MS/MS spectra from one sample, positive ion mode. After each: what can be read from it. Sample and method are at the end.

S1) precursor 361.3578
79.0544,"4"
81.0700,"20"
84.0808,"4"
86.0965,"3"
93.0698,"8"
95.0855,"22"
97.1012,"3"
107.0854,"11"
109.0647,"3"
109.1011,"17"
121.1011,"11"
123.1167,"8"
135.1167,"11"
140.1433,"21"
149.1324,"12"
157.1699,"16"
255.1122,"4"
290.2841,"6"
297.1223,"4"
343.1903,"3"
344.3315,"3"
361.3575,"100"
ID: Best ion formula, uncertain: C24H45N2+. Estimated probability 0.53. Retention 479 s.
Fragment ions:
  79.0544 C6H7+
  81.0700 C6H9+
  84.0808 C5H10N+
  86.0965 C5H12N+
  93.0698 C7H9+
  95.0855 C7H11+
  97.1012 C7H13+
  107.0854 C8H11+
  109.1011 C8H13+
  121.1011 C9H13+
  123.1167 C9H15+
  135.1167 C10H15+
  140.1433 C9H18N+
  149.1324 C11H17+
  157.1699 C9H21N2+
  290.2841 C20H36N+ (loss of C4H9N)
  344.3315 C24H42N+ (loss of NH3)
  361.3575 C24H45N2+ precursor

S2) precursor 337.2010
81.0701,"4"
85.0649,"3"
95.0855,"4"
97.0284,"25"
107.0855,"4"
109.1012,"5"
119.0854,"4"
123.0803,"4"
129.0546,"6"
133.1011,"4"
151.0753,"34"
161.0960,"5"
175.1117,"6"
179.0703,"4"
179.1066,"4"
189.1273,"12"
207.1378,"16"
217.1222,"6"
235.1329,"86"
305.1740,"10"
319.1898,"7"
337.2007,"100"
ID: Ion C19H29O5+, likely [M+H]+ of C19H28O5; structure open. Estimated probability 0.83. Retention 480 s.
Fragment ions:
  81.0701 C6H9+
  85.0649 C5H9O+
  95.0855 C7H11+
  97.0284 C5H5O2+
  107.0855 C8H11+
  109.1012 C8H13+
  119.0854 C9H11+
  123.0803 C8H11O+
  129.0546 C6H9O3+
  133.1011 C10H13+
  151.0753 C9H11O2+ (loss of C10H18O3)
  161.0960 C11H13O+ (loss of C8H16O4)
  175.1117 C12H15O+ (loss of C7H14O4)
  179.0703 C10H11O3+ (loss of C9H18O2)
  179.1066 C11H15O2+ (loss of C8H14O3)
  189.1273 C13H17O+ (loss of C6H12O4)
  207.1378 C13H19O2+ (loss of C6H10O3)
  217.1222 C14H17O2+ (loss of C5H12O3)
  235.1329 C14H19O3+ (loss of C5H10O2)
  305.1740 C18H25O4+ (loss of CH4O)
  319.1898 C19H27O4+ (loss of H2O)
  337.2007 C19H29O5+ precursor

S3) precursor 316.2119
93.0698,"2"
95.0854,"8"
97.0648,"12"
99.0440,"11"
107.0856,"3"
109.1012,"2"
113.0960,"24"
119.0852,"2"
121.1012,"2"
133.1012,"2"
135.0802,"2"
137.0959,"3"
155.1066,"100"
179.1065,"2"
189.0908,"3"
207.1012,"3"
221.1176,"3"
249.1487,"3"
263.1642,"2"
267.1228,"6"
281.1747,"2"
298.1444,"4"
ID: Ion C16H30NO5+, likely [M+NH4]+ of C16H26O5; structure open. Estimated probability 0.93. Retention 480 s.
Fragment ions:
  95.0854 C7H11+
  97.0648 C6H9O+
  99.0440 C5H7O2+
  113.0960 C7H13O+
  155.1066 C9H15O2+ (loss of C7H15NO3)

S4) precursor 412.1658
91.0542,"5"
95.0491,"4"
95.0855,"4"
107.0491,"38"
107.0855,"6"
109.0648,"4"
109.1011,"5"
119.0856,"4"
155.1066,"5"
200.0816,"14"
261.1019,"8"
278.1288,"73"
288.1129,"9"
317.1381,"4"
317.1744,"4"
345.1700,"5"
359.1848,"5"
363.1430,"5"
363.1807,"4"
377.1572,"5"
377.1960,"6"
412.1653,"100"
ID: Level 3: C25H21N3O3 | [M+H]+ | Coelenteramide or isomer | O=C(Cc1ccc(O)cc1)Nc1ncc(-c2ccc(O)cc2)nc1Cc1ccccc1. Belongs to Benzene and substituted derivatives. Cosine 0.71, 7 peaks. Retention 480 s.
Fragment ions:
  91.0542 C7H7+
  107.0491 C7H7O+
  200.0816 C11H10N3O+
  261.1019 C17H13N2O+ (loss of C8H9NO2)
  278.1288 C17H16N3O+ (loss of C8H6O2)
  288.1129 C18H14N3O+ (loss of C7H8O2)
  412.1653 C25H22N3O3+ precursor

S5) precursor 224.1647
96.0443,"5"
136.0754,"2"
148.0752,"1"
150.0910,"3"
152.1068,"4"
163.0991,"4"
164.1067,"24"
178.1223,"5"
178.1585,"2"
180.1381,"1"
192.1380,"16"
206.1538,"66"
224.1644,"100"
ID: Ion C13H22NO2+, likely [M+H]+ of C13H21NO2; structure open. Estimated probability 0.84. Retention 482 s.
Fragment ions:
  96.0443 C5H6NO+ (loss of C8H16O)
  150.0910 C9H12NO+ (loss of C4H10O)
  152.1068 C9H14NO+ (loss of C4H8O)
  164.1067 C10H14NO+ (loss of C3H8O)
  178.1223 C11H16NO+ (loss of C2H6O)
  192.1380 C12H18NO+ (loss of CH4O)
  206.1538 C13H20NO+ (loss of H2O)
  224.1644 C13H22NO2+ precursor

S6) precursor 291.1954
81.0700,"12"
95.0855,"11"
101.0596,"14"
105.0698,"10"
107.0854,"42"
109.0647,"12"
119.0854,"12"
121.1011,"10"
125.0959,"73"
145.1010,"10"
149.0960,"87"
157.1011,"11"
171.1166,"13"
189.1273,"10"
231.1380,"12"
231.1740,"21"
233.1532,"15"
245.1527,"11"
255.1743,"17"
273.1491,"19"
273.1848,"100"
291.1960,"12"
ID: Ion formula C18H27O3+; adduct and structure open. Estimated probability 1.00. Retention 483 s.
Fragment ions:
  81.0700 C6H9+
  95.0855 C7H11+ (loss of C11H16O3)
  101.0596 C5H9O2+ (loss of C13H18O)
  105.0698 C8H9+ (loss of C10H18O3)
  107.0854 C8H11+ (loss of C10H16O3)
  109.0647 C7H9O+ (loss of C11H18O2)
  119.0854 C9H11+ (loss of C9H16O3)
  121.1011 C9H13+ (loss of C9H14O3)
  125.0959 C8H13O+ (loss of C10H14O2)
  145.1010 C11H13+ (loss of C7H14O3)
  149.0960 C10H13O+ (loss of C8H14O2)
  157.1011 C12H13+ (loss of C6H14O3)
  171.1166 C13H15+ (loss of C5H12O3)
  189.1273 C13H17O+ (loss of C5H10O2)
  231.1380 C15H19O2+ (loss of C3H8O)
  231.1740 C16H23O+ (loss of C2H4O2)
  233.1532 C15H21O2+ (loss of C3H6O)
  245.1527 C16H21O2+ (loss of C2H6O)
  255.1743 C18H23O+ (loss of 2 H2O)
  273.1848 C18H25O2+ (loss of H2O)
  291.1960 C18H27O3+ precursor

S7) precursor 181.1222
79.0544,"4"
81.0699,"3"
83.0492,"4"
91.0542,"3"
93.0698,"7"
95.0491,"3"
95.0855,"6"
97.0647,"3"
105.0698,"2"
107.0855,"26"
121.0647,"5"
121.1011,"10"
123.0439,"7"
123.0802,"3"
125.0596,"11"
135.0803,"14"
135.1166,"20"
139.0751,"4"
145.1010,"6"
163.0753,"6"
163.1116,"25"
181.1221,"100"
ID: Ion formula C11H17O2+; adduct and structure open. Likely class: Benzofurans. Estimated probability 1.00. Retention 484 s.
Fragment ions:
  79.0544 C6H7+ (loss of C5H10O2)
  81.0699 C6H9+ (loss of C5H8O2)
  83.0492 C5H7O+ (loss of C6H10O)
  91.0542 C7H7+ (loss of C4H10O2)
  93.0698 C7H9+ (loss of C4H8O2)
  95.0491 C6H7O+ (loss of C5H10O)
  95.0855 C7H11+ (loss of C4H6O2)
  97.0647 C6H9O+ (loss of C5H8O)
  105.0698 C8H9+ (loss of C3H8O2)
  107.0855 C8H11+ (loss of C3H6O2)
  121.0647 C8H9O+ (loss of C3H8O)
  121.1011 C9H13+ (loss of C2H4O2)
  123.0439 C7H7O2+ (loss of C4H10)
  123.0802 C8H11O+ (loss of C3H6O)
  125.0596 C7H9O2+ (loss of C4H8)
  135.0803 C9H11O+ (loss of C2H6O)
  135.1166 C10H15+ (loss of CH2O2)
  139.0751 C8H11O2+ (loss of C3H6)
  145.1010 C11H13+ (loss of 2 H2O)
  163.1116 C11H15O+ (loss of H2O)
  181.1221 C11H17O2+ precursor

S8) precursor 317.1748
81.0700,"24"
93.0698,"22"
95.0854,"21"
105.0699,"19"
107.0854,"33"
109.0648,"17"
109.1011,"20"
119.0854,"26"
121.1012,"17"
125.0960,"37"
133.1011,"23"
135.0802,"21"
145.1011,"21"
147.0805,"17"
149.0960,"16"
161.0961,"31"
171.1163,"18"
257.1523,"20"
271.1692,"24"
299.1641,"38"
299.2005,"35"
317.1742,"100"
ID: Ion formula C19H25O4+; adduct and structure open. Estimated probability 1.00. Retention 485 s.
Fragment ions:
  81.0700 C6H9+
  93.0698 C7H9+
  95.0854 C7H11+
  105.0699 C8H9+
  107.0854 C8H11+
  109.0648 C7H9O+
  109.1011 C8H13+
  119.0854 C9H11+ (loss of C10H14O4)
  121.1012 C9H13+ (loss of C10H12O4)
  125.0960 C8H13O+ (loss of C11H12O3)
  133.1011 C10H13+ (loss of C9H12O4)
  135.0802 C9H11O+ (loss of C10H14O3)
  145.1011 C11H13+ (loss of C8H12O4)
  147.0805 C10H11O+ (loss of C9H14O3)
  149.0960 C10H13O+ (loss of C9H12O3)
  161.0961 C11H13O+ (loss of C8H12O3)
  171.1163 C13H15+ (loss of C6H10O4)
  271.1692 C18H23O2+ (loss of CH2O2)
  299.1641 C19H23O3+ (loss of H2O)
  317.1742 C19H25O4+ precursor

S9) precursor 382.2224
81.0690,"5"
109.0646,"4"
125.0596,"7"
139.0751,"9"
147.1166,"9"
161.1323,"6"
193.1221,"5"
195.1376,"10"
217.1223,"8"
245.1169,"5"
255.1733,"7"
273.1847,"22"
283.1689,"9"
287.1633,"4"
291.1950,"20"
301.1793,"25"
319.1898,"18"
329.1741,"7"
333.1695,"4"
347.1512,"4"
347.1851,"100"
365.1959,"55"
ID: Ion C20H32NO6+, likely [M+NH4]+ of C20H28O6; structure open. Estimated probability 0.99. Retention 485 s.
Fragment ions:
  81.0690 C6H9+
  109.0646 C7H9O+
  125.0596 C7H9O2+
  139.0751 C8H11O2+
  147.1166 C11H15+
  161.1323 C12H17+
  193.1221 C12H17O2+ (loss of C8H15NO4)
  195.1376 C12H19O2+ (loss of C8H13NO4)
  217.1223 C14H17O2+ (loss of C6H15NO4)
  255.1733 C18H23O+ (loss of C2H9NO5)
  273.1847 C18H25O2+ (loss of C2H7NO4)
  283.1689 C19H23O2+ (loss of CH9NO4)
  291.1950 C18H27O3+ (loss of C2H5NO3)
  301.1793 C19H25O3+ (loss of CH7NO3)
  319.1898 C19H27O4+ (loss of CH5NO2)
  329.1741 C20H25O4+ (loss of 2 H2O + NH3)
  333.1695 C19H25O5+ (loss of CH7NO)
  347.1851 C20H27O5+ (loss of H2O + NH3)
  365.1959 C20H29O6+ (loss of NH3)

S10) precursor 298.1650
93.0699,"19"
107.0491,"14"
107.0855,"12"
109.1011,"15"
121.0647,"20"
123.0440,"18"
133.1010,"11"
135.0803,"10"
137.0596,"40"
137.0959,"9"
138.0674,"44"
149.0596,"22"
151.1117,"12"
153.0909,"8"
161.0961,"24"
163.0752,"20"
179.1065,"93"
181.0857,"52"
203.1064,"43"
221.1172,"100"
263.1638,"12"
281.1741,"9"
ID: Ion C15H24NO5+, likely [M+NH4]+ of C15H20O5; structure open. Estimated probability 0.99. Retention 486 s.
Fragment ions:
  93.0699 C7H9+
  107.0491 C7H7O+ (loss of C8H17NO4)
  107.0855 C8H11+ (loss of C7H13NO5)
  109.1011 C8H13+ (loss of C7H11NO5)
  121.0647 C8H9O+ (loss of C7H15NO4)
  123.0440 C7H7O2+ (loss of C8H17NO3)
  133.1010 C10H13+ (loss of C5H11NO5)
  135.0803 C9H11O+ (loss of C6H13NO4)
  137.0596 C8H9O2+ (loss of C7H15NO3)
  137.0959 C9H13O+ (loss of C6H11NO4)
  138.0674 C8H10O2+•
  149.0596 C9H9O2+ (loss of C6H15NO3)
  151.1117 C10H15O+ (loss of C5H9NO4)
  153.0909 C9H13O2+ (loss of C6H11NO3)
  161.0961 C11H13O+ (loss of C4H11NO4)
  163.0752 C10H11O2+ (loss of C5H13NO3)
  179.1065 C11H15O2+ (loss of C4H9NO3)
  181.0857 C10H13O3+ (loss of C5H11NO2)
  203.1064 C13H15O2+ (loss of C2H9NO3)
  221.1172 C13H17O3+ (loss of C2H7NO2)

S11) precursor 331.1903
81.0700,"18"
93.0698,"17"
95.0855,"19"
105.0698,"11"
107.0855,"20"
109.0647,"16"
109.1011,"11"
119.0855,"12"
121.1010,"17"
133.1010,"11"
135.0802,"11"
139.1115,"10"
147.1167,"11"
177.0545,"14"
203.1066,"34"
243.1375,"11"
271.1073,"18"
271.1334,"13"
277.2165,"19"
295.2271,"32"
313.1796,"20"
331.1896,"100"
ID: Ion formula C20H27O4+; adduct and structure open. Estimated probability 0.98. Retention 486 s.
Fragment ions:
  81.0700 C6H9+
  93.0698 C7H9+
  95.0855 C7H11+
  105.0698 C8H9+
  107.0855 C8H11+
  109.0647 C7H9O+
  109.1011 C8H13+
  119.0855 C9H11+
  121.1010 C9H13+
  133.1010 C10H13+ (loss of C10H14O4)
  135.0802 C9H11O+ (loss of C11H16O3)
  139.1115 C9H15O+ (loss of C11H12O3)
  147.1167 C11H15+ (loss of C9H12O4)
  177.0545 C10H9O3+ (loss of C10H18O)
  203.1066 C13H15O2+ (loss of C7H12O2)
  243.1375 C16H19O2+ (loss of C4H8O2)
  271.1334 C17H19O3+ (loss of C3H8O)
  313.1796 C20H25O3+ (loss of H2O)
  331.1896 C20H27O4+ precursor

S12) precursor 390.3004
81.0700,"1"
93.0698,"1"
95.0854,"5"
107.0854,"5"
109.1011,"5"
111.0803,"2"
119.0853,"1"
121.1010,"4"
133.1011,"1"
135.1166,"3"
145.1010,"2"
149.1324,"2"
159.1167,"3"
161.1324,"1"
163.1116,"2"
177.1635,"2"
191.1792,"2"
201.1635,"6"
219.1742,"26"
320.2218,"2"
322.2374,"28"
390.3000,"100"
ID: Ion formula C24H40NO3+; adduct and structure open. Estimated probability 0.93. Retention 486 s.
Fragment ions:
  81.0700 C6H9+
  93.0698 C7H9+
  95.0854 C7H11+
  107.0854 C8H11+
  109.1011 C8H13+
  111.0803 C7H11O+
  119.0853 C9H11+
  121.1010 C9H13+
  133.1011 C10H13+
  135.1166 C10H15+
  145.1010 C11H13+
  149.1324 C11H17+
  159.1167 C12H15+
  161.1324 C12H17+
  163.1116 C11H15O+
  177.1635 C13H21+
  191.1792 C14H23+ (loss of C10H17NO3)
  201.1635 C15H21+ (loss of C9H19NO3)
  219.1742 C15H23O+ (loss of C9H17NO2)
  320.2218 C19H30NO3+ (loss of C5H10)
  322.2374 C19H32NO3+ (loss of C5H8)
  390.3000 C24H40NO3+ precursor

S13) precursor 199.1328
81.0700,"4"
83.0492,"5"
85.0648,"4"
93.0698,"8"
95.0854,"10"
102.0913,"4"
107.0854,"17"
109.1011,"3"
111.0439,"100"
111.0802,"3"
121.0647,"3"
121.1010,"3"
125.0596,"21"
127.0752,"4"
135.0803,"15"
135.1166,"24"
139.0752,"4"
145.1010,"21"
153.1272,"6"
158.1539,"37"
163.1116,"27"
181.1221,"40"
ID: Ion C11H19O3+, likely [M+H]+ of C11H18O3; structure open. Estimated probability 0.96. Retention 488 s.
Fragment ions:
  83.0492 C5H7O+ (loss of C6H12O2)
  85.0648 C5H9O+ (loss of C6H10O2)
  93.0698 C7H9+ (loss of C4H10O3)
  95.0854 C7H11+ (loss of C4H8O3)
  107.0854 C8H11+ (loss of C3H8O3)
  111.0439 C6H7O2+ (loss of C5H12O)
  125.0596 C7H9O2+ (loss of C4H10O)
  135.0803 C9H11O+ (loss of C2H8O2)
  135.1166 C10H15+ (loss of CH2O2 + H2O)
  139.0752 C8H11O2+ (loss of C3H8O)
  145.1010 C11H13+ (loss of 3 H2O)
  153.1272 C10H17O+ (loss of CH2O2)
  163.1116 C11H15O+ (loss of 2 H2O)
  181.1221 C11H17O2+ (loss of H2O)

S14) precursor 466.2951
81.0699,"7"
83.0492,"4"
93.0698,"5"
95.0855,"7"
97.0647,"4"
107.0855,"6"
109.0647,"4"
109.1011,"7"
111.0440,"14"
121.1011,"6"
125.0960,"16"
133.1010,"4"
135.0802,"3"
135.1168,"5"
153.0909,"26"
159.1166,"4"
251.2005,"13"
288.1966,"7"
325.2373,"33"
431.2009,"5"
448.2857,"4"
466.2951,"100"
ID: Best ion formula, uncertain: C29H40NO4+. Estimated probability 0.84. Retention 488 s.
Fragment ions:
  81.0699 C6H9+
  83.0492 C5H7O+
  93.0698 C7H9+
  95.0855 C7H11+
  97.0647 C6H9O+
  107.0855 C8H11+
  109.0647 C7H9O+
  109.1011 C8H13+
  111.0440 C6H7O2+
  121.1011 C9H13+
  125.0960 C8H13O+
  133.1010 C10H13+
  135.0802 C9H11O+
  135.1168 C10H15+
  153.0909 C9H13O2+
  159.1166 C12H15+
  251.2005 C16H27O2+
  288.1966 C18H26NO2+ (loss of C11H14O2)
  325.2373 C19H33O4+ (loss of C10H7N)
  448.2857 C29H38NO3+ (loss of H2O)
  466.2951 C29H40NO4+ precursor

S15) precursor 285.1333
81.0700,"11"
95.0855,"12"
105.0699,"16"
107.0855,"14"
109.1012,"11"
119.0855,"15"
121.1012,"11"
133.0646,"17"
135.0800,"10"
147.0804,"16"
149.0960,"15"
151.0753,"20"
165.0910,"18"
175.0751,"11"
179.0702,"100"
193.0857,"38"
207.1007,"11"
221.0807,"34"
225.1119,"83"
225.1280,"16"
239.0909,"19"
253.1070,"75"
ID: Ion C14H21O6+, likely [M+H]+ of C14H20O6; structure open. Estimated probability 0.96. Retention 490 s.
Fragment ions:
  81.0700 C6H9+
  95.0855 C7H11+ (loss of C7H10O6)
  105.0699 C8H9+ (loss of C6H12O6)
  107.0855 C8H11+ (loss of C6H10O6)
  109.1012 C8H13+ (loss of C6H8O6)
  119.0855 C9H11+ (loss of C5H10O6)
  121.1012 C9H13+ (loss of C5H8O6)
  133.0646 C9H9O+ (loss of C5H12O5)
  135.0800 C9H11O+ (loss of C5H10O5)
  147.0804 C10H11O+ (loss of C4H10O5)
  149.0960 C10H13O+ (loss of C4H8O5)
  151.0753 C9H11O2+ (loss of C5H10O4)
  165.0910 C10H13O2+ (loss of C4H8O4)
  175.0751 C11H11O2+ (loss of C3H10O4)
  179.0702 C10H11O3+ (loss of C4H10O3)
  193.0857 C11H13O3+ (loss of C3H8O3)
  207.1007 C12H15O3+ (loss of C2H6O3)
  221.0807 C12H13O4+ (loss of C2H8O2)
  225.1119 C12H17O4+ (loss of C2H4O2)
  239.0909 C12H15O5+ (loss of C2H6O)
  253.1070 C13H17O5+ (loss of CH4O)

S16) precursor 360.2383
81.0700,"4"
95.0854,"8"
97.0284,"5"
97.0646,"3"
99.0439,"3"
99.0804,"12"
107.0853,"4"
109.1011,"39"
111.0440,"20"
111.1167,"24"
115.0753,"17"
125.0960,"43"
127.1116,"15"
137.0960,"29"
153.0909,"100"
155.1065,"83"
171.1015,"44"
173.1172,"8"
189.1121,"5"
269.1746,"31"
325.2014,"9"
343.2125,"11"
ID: Ion formula C18H34NO6+; adduct and structure open. Estimated probability 1.00. Retention 491 s.
Fragment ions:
  81.0700 C6H9+
  95.0854 C7H11+
  97.0284 C5H5O2+
  99.0804 C6H11O+
  109.1011 C8H13+
  111.0440 C6H7O2+
  111.1167 C8H15+
  115.0753 C6H11O2+
  125.0960 C8H13O+
  127.1116 C8H15O+
  137.0960 C9H13O+
  153.0909 C9H13O2+
  155.1065 C9H15O2+
  171.1015 C9H15O3+ (loss of C9H19NO3)
  173.1172 C9H17O3+ (loss of C9H17NO3)
  189.1121 C9H17O4+ (loss of C9H17NO2)
  269.1746 C15H25O4+ (loss of C3H9NO2)
  325.2014 C18H29O5+ (loss of H2O + NH3)
  343.2125 C18H31O6+ (loss of NH3)

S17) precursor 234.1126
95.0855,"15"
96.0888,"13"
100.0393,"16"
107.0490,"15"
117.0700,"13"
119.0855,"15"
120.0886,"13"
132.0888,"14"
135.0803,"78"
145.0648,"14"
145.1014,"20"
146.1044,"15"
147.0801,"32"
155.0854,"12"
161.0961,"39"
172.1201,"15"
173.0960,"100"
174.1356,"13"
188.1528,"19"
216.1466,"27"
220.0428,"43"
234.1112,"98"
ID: Ion formula C13H16NO3+; adduct and structure open. Estimated probability 1.00. Retention 492 s.
Fragment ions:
  95.0855 C7H11+ (loss of C6H5NO3)
  100.0393 C4H6NO2+ (loss of C9H10O)
  107.0490 C7H7O+ (loss of C6H9NO2)
  117.0700 C9H9+ (loss of C4H7NO3)
  119.0855 C9H11+ (loss of C4H5NO3)
  135.0803 C9H11O+ (loss of C4H5NO2)
  145.0648 C10H9O+ (loss of C3H7NO2)
  145.1014 C11H13+ (loss of C2H3NO3)
  147.0801 C10H11O+ (loss of C3H5NO2)
  155.0854 C12H11+ (loss of CH5NO3)
  161.0961 C11H13O+ (loss of C2H3NO2)
  173.0960 C12H13O+ (loss of CH3NO2)
  234.1112 C13H16NO3+ precursor

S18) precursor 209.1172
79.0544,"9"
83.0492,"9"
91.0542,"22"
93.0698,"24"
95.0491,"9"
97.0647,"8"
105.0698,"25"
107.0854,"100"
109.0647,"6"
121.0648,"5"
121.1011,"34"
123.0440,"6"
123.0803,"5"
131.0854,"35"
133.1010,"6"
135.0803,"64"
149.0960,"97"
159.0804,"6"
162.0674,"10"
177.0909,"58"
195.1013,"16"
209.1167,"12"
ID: Ion formula C12H17O3+; adduct and structure open. Estimated probability 1.00. Retention 493 s.
Fragment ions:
  79.0544 C6H7+ (loss of C6H10O3)
  83.0492 C5H7O+ (loss of C7H10O2)
  91.0542 C7H7+ (loss of C5H10O3)
  93.0698 C7H9+ (loss of C5H8O3)
  95.0491 C6H7O+ (loss of C6H10O2)
  97.0647 C6H9O+ (loss of C6H8O2)
  105.0698 C8H9+ (loss of C4H8O3)
  107.0854 C8H11+ (loss of C4H6O3)
  109.0647 C7H9O+ (loss of C5H8O2)
  121.0648 C8H9O+ (loss of C4H8O2)
  121.1011 C9H13+ (loss of C3H4O3)
  123.0440 C7H7O2+ (loss of C5H10O)
  123.0803 C8H11O+ (loss of C4H6O2)
  131.0854 C10H11+ (loss of C2H6O3)
  133.1010 C10H13+ (loss of C2H4O3)
  135.0803 C9H11O+ (loss of C3H6O2)
  149.0960 C10H13O+ (loss of C2H4O2)
  159.0804 C11H11O+ (loss of CH6O2)
  177.0909 C11H13O2+ (loss of CH4O)
  195.1013 C11H15O3+ (loss of CH2)
  209.1167 C12H17O3+ precursor

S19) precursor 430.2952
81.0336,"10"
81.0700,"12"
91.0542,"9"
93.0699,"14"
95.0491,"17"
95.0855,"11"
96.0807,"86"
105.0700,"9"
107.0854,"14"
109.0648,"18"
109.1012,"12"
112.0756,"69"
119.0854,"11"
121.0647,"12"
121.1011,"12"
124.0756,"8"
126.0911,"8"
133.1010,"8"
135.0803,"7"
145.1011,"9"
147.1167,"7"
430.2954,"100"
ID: Ion formula C26H40NO4+; adduct and structure open. Estimated probability 1.00. Retention 494 s.
Fragment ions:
  81.0336 C5H5O+
  81.0700 C6H9+
  91.0542 C7H7+
  93.0699 C7H9+
  95.0491 C6H7O+
  95.0855 C7H11+
  96.0807 C6H10N+
  105.0700 C8H9+
  107.0854 C8H11+
  109.0648 C7H9O+
  109.1012 C8H13+
  112.0756 C6H10NO+
  119.0854 C9H11+
  121.0647 C8H9O+
  121.1011 C9H13+
  124.0756 C7H10NO+
  126.0911 C7H12NO+
  133.1010 C10H13+
  135.0803 C9H11O+
  145.1011 C11H13+
  147.1167 C11H15+
  430.2954 C26H40NO4+ precursor

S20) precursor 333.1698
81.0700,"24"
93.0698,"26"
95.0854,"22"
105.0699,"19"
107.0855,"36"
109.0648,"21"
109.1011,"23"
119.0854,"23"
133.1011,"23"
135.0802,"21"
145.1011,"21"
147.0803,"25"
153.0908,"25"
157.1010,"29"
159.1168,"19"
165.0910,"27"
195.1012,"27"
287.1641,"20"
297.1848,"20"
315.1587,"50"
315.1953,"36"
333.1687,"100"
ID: Ion formula C19H25O5+; adduct and structure open. Estimated probability 0.99. Retention 494 s.
Fragment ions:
  81.0700 C6H9+
  93.0698 C7H9+
  95.0854 C7H11+
  105.0699 C8H9+
  107.0855 C8H11+
  109.0648 C7H9O+
  109.1011 C8H13+
  119.0854 C9H11+
  133.1011 C10H13+
  135.0802 C9H11O+ (loss of C10H14O4)
  145.1011 C11H13+ (loss of C8H12O5)
  147.0803 C10H11O+ (loss of C9H14O4)
  153.0908 C9H13O2+ (loss of C10H12O3)
  157.1010 C12H13+ (loss of C7H12O5)
  159.1168 C12H15+ (loss of C7H10O5)
  165.0910 C10H13O2+ (loss of C9H12O3)
  195.1012 C11H15O3+ (loss of C8H10O2)
  287.1641 C18H23O3+ (loss of CH2O2)
  315.1587 C19H23O4+ (loss of H2O)
  333.1687 C19H25O5+ precursor

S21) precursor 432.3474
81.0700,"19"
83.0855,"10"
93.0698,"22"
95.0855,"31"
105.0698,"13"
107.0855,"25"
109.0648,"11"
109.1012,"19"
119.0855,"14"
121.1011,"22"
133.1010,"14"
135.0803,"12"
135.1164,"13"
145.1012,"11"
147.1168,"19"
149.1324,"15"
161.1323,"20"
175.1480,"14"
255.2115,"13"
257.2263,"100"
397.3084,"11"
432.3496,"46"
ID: Ion formula C27H46NO3+; adduct and structure open. Estimated probability 0.99. Retention 496 s.
Fragment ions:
  81.0700 C6H9+
  83.0855 C6H11+
  93.0698 C7H9+
  95.0855 C7H11+
  105.0698 C8H9+
  107.0855 C8H11+
  109.0648 C7H9O+
  109.1012 C8H13+
  119.0855 C9H11+
  121.1011 C9H13+
  133.1010 C10H13+
  135.0803 C9H11O+
  135.1164 C10H15+
  145.1012 C11H13+
  147.1168 C11H15+
  149.1324 C11H17+
  161.1323 C12H17+
  175.1480 C13H19+
  255.2115 C19H27+ (loss of C8H19NO3)
  257.2263 C19H29+ (loss of C8H17NO3)
  432.3496 C27H46NO3+ precursor

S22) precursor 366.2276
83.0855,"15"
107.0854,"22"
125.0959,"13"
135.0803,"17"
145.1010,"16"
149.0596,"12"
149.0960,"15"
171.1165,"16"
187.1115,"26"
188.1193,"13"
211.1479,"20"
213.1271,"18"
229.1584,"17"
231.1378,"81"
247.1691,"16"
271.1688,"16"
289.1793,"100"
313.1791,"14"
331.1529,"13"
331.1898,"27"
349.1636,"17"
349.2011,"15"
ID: Ion C20H32NO5+, likely [M+NH4]+ of C20H28O5; structure open. Estimated probability 0.98. Retention 496 s.
Fragment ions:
  83.0855 C6H11+
  107.0854 C8H11+
  125.0959 C8H13O+
  135.0803 C9H11O+
  145.1010 C11H13+
  149.0596 C9H9O2+
  149.0960 C10H13O+
  171.1165 C13H15+ (loss of C7H17NO5)
  187.1115 C13H15O+ (loss of C7H17NO4)
  188.1193 C13H16O+•
  229.1584 C16H21O+ (loss of C4H11NO4)
  231.1378 C15H19O2+ (loss of C5H13NO3)
  247.1691 C16H23O2+ (loss of C4H9NO3)
  271.1688 C18H23O2+ (loss of C2H9NO3)
  289.1793 C18H25O3+ (loss of C2H7NO2)
  313.1791 C20H25O3+ (loss of 2 H2O + NH3)
  331.1898 C20H27O4+ (loss of H2O + NH3)
  349.2011 C20H29O5+ (loss of NH3)

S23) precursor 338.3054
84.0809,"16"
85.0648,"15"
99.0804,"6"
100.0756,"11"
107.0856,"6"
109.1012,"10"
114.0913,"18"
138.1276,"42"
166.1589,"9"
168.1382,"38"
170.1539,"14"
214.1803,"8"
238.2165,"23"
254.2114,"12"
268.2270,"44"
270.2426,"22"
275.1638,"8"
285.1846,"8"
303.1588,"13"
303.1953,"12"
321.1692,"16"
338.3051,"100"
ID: Ion formula C21H40NO2+; adduct and structure open. Estimated probability 0.98. Retention 498 s.
Fragment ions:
  84.0809 C5H10N+
  85.0648 C5H9O+
  99.0804 C6H11O+
  100.0756 C5H10NO+
  107.0856 C8H11+
  109.1012 C8H13+
  114.0913 C6H12NO+
  138.1276 C9H16N+
  166.1589 C11H20N+ (loss of C10H20O2)
  168.1382 C10H18NO+ (loss of C11H22O)
  170.1539 C10H20NO+ (loss of C11H20O)
  214.1803 C12H24NO2+ (loss of C9H16)
  238.2165 C15H28NO+ (loss of C6H12O)
  254.2114 C15H28NO2+ (loss of C6H12)
  268.2270 C16H30NO2+ (loss of C5H10)
  270.2426 C16H32NO2+ (loss of C5H8)
  338.3051 C21H40NO2+ precursor

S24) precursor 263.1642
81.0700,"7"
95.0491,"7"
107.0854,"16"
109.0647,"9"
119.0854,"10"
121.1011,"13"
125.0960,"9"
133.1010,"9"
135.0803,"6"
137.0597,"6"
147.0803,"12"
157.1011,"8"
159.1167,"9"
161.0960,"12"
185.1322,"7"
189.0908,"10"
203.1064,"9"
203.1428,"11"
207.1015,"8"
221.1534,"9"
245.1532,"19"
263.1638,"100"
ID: Ion formula C16H23O3+; adduct and structure open. Estimated probability 1.00. Retention 498 s.
Fragment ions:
  81.0700 C6H9+ (loss of C10H14O3)
  95.0491 C6H7O+ (loss of C10H16O2)
  107.0854 C8H11+ (loss of C8H12O3)
  109.0647 C7H9O+ (loss of C9H14O2)
  119.0854 C9H11+ (loss of C7H12O3)
  121.1011 C9H13+ (loss of C7H10O3)
  125.0960 C8H13O+ (loss of C8H10O2)
  133.1010 C10H13+ (loss of C6H10O3)
  135.0803 C9H11O+ (loss of C7H12O2)
  137.0597 C8H9O2+ (loss of C8H14O)
  147.0803 C10H11O+ (loss of C6H12O2)
  157.1011 C12H13+ (loss of C4H10O3)
  159.1167 C12H15+ (loss of C4H8O3)
  161.0960 C11H13O+ (loss of C5H10O2)
  185.1322 C14H17+ (loss of C2H6O3)
  189.0908 C12H13O2+ (loss of C4H10O)
  203.1064 C13H15O2+ (loss of C3H8O)
  203.1428 C14H19O+ (loss of C2H4O2)
  207.1015 C12H15O3+ (loss of C4H8)
  221.1534 C14H21O2+ (loss of C2H2O)
  245.1532 C16H21O2+ (loss of H2O)
  263.1638 C16H23O3+ precursor

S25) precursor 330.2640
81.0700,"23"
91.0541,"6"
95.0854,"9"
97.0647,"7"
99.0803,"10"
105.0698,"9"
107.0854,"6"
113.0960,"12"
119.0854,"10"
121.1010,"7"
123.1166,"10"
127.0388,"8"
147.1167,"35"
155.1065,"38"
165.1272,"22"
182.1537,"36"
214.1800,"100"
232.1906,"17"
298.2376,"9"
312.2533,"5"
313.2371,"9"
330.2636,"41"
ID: Ion C18H36NO4+, likely [M+H]+ of C18H35NO4; structure open. Likely class: Fatty Acyls. Estimated probability 0.94. Retention 499 s.
Fragment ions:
  81.0700 C6H9+
  91.0541 C7H7+
  95.0854 C7H11+
  97.0647 C6H9O+
  99.0803 C6H11O+
  105.0698 C8H9+
  107.0854 C8H11+
  113.0960 C7H13O+
  119.0854 C9H11+
  121.1010 C9H13+
  123.1166 C9H15+
  127.0388 C6H7O3+
  147.1167 C11H15+ (loss of C7H21NO4)
  155.1065 C9H15O2+ (loss of C9H21NO2)
  165.1272 C11H17O+ (loss of C7H19NO3)
  182.1537 C11H20NO+ (loss of C7H16O3)
  214.1800 C12H24NO2+ (loss of C6H12O2)
  232.1906 C12H26NO3+ (loss of C6H10O)
  298.2376 C17H32NO3+ (loss of CH4O)
  312.2533 C18H34NO3+ (loss of H2O)
  313.2371 C18H33O4+ (loss of NH3)
  330.2636 C18H36NO4+ precursor

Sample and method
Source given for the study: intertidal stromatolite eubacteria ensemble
MS platform: Q Exactive
Preparation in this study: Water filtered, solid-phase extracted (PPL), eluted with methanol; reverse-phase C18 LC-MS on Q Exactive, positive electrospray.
Setting: marine water
Site: S9
Material: pool water (dissolved organic matter)
Method: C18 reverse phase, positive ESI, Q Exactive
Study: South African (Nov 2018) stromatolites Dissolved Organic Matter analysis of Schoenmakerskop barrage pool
